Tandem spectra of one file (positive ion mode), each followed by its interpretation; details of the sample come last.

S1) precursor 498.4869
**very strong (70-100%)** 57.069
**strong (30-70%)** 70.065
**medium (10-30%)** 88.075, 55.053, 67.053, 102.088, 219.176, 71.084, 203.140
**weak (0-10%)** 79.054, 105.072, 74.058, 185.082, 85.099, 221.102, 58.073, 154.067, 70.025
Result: Composition C31H64NO3+; not identified further. RT 2.9 min.
Peaks: m/z 219.176 C15H23O+; m/z 79.054 C6H7+; m/z 71.084 C5H11+; m/z 67.053 C5H7+; m/z 57.069 C4H9+; m/z 55.053 C4H7+

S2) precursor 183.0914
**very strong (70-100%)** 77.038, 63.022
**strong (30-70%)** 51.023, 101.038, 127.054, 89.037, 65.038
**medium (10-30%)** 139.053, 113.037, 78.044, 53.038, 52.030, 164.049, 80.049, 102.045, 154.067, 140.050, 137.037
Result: C12H11N2+; most likely C12H10N2 as [M+H]+. No structure assigned. RT 1.7 min.
Peaks: m/z 140.050 C10H6N+; m/z 139.053 C11H7+; m/z 127.054 C10H7+; m/z 113.037 C9H5+; m/z 101.038 C8H5+; m/z 89.037 C7H5+; m/z 80.049 C5H6N+; m/z 77.038 C6H5+; m/z 65.038 C5H5+; m/z 63.022 C5H3+; m/z 53.038 C4H5+; m/z 51.023 C4H3+
Structure candidates for C12H10N2 [M+H]+, most likely first: 5,10-dihydrophenazine, c1ccc2c(c1)Nc1ccccc1N2 0.07; 9H-carbazol-3-amine, Nc1ccc2[nH]c3ccccc3c2c1 0.05; not listed 0.88

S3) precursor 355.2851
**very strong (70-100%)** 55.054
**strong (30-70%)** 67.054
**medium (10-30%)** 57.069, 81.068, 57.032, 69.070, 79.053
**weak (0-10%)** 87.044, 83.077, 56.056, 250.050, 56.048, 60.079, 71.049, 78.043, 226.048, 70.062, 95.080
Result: Composition C21H39O4+; not identified further. RT 2.4 min.
Peaks: m/z 87.044 C4H7O2+; m/z 79.053 C6H7+; m/z 71.049 C4H7O+; m/z 69.070 C5H9+; m/z 67.054 C5H7+; m/z 57.069 C4H9+; m/z 57.032 C3H5O+; m/z 55.054 C4H7+

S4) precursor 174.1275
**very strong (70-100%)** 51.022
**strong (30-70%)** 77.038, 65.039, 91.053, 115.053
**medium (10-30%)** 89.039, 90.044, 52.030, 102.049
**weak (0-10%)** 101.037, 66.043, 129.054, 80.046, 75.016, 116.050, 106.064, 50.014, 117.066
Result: Composition C12H16N+; not identified further. RT 2.5 min.
Peaks: m/z 116.050 C8H6N+; m/z 115.053 C9H7+; m/z 106.064 C7H8N+; m/z 101.037 C8H5+; m/z 91.053 C7H7+; m/z 89.039 C7H5+; m/z 77.038 C6H5+; m/z 65.039 C5H5+; m/z 51.022 C4H3+

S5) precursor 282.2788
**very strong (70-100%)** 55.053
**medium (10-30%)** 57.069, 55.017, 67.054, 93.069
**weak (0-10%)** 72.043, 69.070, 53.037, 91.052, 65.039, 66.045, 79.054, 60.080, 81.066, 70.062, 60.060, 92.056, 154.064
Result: Composition C18H36NO+; not identified further. RT 2.9 min.
Peaks: m/z 93.069 C7H9+; m/z 91.052 C7H7+; m/z 79.054 C6H7+; m/z 72.043 C3H6NO+; m/z 69.070 C5H9+; m/z 67.054 C5H7+; m/z 65.039 C5H5+; m/z 60.080 C3H10N+; m/z 57.069 C4H9+; m/z 55.053 C4H7+; m/z 55.017 C3H3O+; m/z 53.037 C4H5+

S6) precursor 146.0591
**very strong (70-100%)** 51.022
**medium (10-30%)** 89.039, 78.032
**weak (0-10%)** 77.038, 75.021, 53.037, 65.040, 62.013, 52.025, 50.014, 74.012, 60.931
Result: Composition C9H8NO+; not identified further. RT 1.1 min.
Peaks: m/z 89.039 C7H5+; m/z 78.032 C5H4N+; m/z 77.038 C6H5+; m/z 65.040 C5H5+; m/z 53.037 C4H5+; m/z 51.022 C4H3+

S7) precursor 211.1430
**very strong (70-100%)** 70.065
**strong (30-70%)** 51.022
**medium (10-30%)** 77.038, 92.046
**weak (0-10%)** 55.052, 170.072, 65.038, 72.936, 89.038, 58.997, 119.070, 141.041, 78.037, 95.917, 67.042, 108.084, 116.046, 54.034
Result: C11H19N2O2+; most likely C11H18N2O2 as [M+H]+. No structure assigned. RT 1.2 min.
Peaks: m/z 89.038 C7H5+; m/z 77.038 C6H5+; m/z 70.065 C4H8N+; m/z 65.038 C5H5+; m/z 51.022 C4H3+
Structure candidates for C11H18N2O2 [M+H]+, most likely first: Cyclo(proline-leucine), CC(C)CC1NC(=O)C2CCCN2C1=O 0.49; not listed 0.51

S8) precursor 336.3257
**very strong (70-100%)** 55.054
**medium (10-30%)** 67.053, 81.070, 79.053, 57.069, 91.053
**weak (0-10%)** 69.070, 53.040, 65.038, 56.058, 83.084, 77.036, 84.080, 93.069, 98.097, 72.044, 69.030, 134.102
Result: Composition C22H42NO+; not identified further. RT 2.8 min.
Peaks: m/z 98.097 C6H12N+; m/z 93.069 C7H9+; m/z 91.053 C7H7+; m/z 84.080 C5H10N+; m/z 83.084 C6H11+; m/z 81.070 C6H9+; m/z 79.053 C6H7+; m/z 72.044 C3H6NO+; m/z 69.070 C5H9+; m/z 67.053 C5H7+; m/z 65.038 C5H5+; m/z 57.069 C4H9+; m/z 55.054 C4H7+; m/z 53.040 C4H5+

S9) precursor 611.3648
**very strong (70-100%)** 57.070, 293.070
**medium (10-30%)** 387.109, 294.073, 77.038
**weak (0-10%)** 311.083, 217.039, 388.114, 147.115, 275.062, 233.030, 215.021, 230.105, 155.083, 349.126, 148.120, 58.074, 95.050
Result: C40H52O3P+; most likely C40H51O3P as [M+H]+. No structure assigned. Likely class: Benzene and substituted derivatives. RT 3.3 min.
Peaks: m/z 147.115 C11H15+; m/z 77.038 C6H5+; m/z 57.070 C4H9+
Structure candidates for C40H51O3P [M+H]+, most likely first: CC(C)(C)c1ccc(OP(=O)(Oc2ccc(C(C)(C)C)cc2C(C)(C)C)c2ccc(-c3ccccc3)cc2)c(C(C)(C)C)c1 0.07; CC(C)(C)c1ccc(OP(Oc2ccccc2-c2ccccc2)Oc2ccc(C(C)(C)C)cc2C(C)(C)C)c(C(C)(C)C)c1 (in silico) 0.05; CC(C)(C)c1ccc(OP(Oc2ccc(-c3ccccc3)cc2)Oc2ccc(C(C)(C)C)cc2C(C)(C)C)c(C(C)(C)C)c1 (in silico) 0.03; not listed 0.85

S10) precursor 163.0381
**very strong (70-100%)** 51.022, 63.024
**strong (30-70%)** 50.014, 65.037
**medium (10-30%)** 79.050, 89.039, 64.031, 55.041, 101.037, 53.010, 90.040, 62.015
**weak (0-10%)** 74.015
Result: Ion formula probably C9H7O3+. RT 1.0 min.
Peaks: m/z 89.039 C7H5+; m/z 65.037 C5H5+; m/z 63.024 C5H3+; m/z 51.022 C4H3+

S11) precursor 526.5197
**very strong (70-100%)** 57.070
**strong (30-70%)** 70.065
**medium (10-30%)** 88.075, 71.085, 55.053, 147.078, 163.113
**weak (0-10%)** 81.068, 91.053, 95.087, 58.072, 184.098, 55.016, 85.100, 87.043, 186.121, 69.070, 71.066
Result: Composition C33H68NO3+; not identified further. RT 2.8 min.
Peaks: m/z 91.053 C7H7+; m/z 87.043 C4H7O2+; m/z 85.100 C6H13+; m/z 81.068 C6H9+; m/z 71.085 C5H11+; m/z 69.070 C5H9+; m/z 57.070 C4H9+; m/z 55.053 C4H7+; m/z 55.016 C3H3O+

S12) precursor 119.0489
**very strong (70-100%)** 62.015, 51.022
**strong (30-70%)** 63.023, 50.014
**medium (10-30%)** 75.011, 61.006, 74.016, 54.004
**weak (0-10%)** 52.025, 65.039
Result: Composition C8H7O+; not identified further. RT 2.2 min.
Peaks: m/z 63.023 C5H3+; m/z 51.022 C4H3+

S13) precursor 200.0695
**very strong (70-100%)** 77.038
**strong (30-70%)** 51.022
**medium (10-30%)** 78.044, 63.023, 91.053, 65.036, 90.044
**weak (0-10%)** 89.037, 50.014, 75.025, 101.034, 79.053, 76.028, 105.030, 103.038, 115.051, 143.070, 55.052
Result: Composition C12H10NO2+; not identified further. Another ion of the same compound would help confirm this. RT 1.3 min.
Peaks: m/z 91.053 C7H7+; m/z 89.037 C7H5+; m/z 79.053 C6H7+; m/z 77.038 C6H5+; m/z 63.023 C5H3+; m/z 51.022 C4H3+

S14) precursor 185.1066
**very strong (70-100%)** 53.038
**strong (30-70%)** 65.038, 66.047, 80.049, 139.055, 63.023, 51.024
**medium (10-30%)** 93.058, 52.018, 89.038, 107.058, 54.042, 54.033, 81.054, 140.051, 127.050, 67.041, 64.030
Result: C12H13N2+; most likely C12H12N2 as [M+H]+. No structure assigned. RT 1.8 min.
Peaks: m/z 139.055 C11H7+; m/z 107.058 C6H7N2+; m/z 89.038 C7H5+; m/z 80.049 C5H6N+; m/z 65.038 C5H5+; m/z 63.023 C5H3+; m/z 54.033 C3H4N+; m/z 53.038 C4H5+; m/z 52.018 C3H2N+; m/z 51.024 C4H3+

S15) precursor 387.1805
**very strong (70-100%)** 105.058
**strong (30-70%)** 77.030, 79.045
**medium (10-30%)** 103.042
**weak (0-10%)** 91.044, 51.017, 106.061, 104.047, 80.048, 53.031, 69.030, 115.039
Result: No annotation. RT 1.9 min.

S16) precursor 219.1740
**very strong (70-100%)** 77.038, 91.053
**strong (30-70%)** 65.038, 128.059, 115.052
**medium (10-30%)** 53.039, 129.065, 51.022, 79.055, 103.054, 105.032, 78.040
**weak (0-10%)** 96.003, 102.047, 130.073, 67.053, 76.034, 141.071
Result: Composition C15H23O+; not identified further. RT 1.7 min.
Peaks: m/z 105.032 C7H5O+; m/z 103.054 C8H7+; m/z 91.053 C7H7+; m/z 79.055 C6H7+; m/z 77.038 C6H5+; m/z 67.053 C5H7+; m/z 65.038 C5H5+; m/z 53.039 C4H5+; m/z 51.022 C4H3+

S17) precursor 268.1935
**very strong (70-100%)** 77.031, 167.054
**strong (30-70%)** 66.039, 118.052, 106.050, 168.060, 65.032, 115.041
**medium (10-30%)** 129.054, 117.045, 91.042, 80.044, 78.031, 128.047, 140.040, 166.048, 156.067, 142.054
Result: Unassigned. RT 1.9 min.

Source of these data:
Organism: Antarctic bacteria
Instrument: Agilent QTOF
Run details: medium: ES
Dataset: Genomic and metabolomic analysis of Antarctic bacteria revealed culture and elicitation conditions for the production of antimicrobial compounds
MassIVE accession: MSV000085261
